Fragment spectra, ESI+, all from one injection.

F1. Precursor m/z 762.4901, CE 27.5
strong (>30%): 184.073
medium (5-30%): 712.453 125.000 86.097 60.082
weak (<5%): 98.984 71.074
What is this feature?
No annotation.

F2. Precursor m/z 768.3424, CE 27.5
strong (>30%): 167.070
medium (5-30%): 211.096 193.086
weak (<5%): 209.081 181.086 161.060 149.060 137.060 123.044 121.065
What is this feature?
No annotation.

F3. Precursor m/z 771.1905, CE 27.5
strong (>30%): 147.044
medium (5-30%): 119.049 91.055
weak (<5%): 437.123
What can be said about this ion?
Ion C40H35O16+, likely [M+H]+ of C40H34O16; structure open. Class: Flavonoids.
Possible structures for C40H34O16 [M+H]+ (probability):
isorhamnetin 3-O-(3",6"-O-di-p-coumaroyl)-glucoside, COc1cc(-c2oc3cc(O)cc(O)c3c(=O)c2OC2OC(COC(=O)C=Cc3ccc(O)cc3)C(O)C(OC(=O)C=Cc3ccc(O)cc3)C2O)ccc1O, p=12%
something else, p=88%
Peak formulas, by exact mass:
91.055: C7H7+
119.049: C8H7O+
147.044: C9H7O2+

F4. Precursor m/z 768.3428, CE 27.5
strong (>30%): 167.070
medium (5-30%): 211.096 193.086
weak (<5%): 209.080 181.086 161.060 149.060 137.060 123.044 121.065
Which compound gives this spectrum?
Unassigned.

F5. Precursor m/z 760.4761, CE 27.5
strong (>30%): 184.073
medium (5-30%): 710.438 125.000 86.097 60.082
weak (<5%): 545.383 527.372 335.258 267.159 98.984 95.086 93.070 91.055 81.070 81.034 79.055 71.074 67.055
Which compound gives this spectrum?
Unassigned.

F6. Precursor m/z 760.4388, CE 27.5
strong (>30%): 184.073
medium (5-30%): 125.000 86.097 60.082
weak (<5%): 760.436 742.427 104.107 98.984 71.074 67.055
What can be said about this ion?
Unknown.

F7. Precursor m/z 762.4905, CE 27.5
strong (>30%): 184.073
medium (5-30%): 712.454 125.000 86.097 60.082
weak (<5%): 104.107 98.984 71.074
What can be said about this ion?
Not annotated.

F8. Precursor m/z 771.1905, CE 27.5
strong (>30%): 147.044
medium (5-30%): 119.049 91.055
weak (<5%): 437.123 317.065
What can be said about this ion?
The ion is C40H35O16+. Class: Flavonoids.
Peak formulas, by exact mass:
91.055: C7H7+
119.049: C8H7O+
147.044: C9H7O2+

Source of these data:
Study organism: Quercus aliena var. acutiserrata
Acquired on: Q Exactive
Study: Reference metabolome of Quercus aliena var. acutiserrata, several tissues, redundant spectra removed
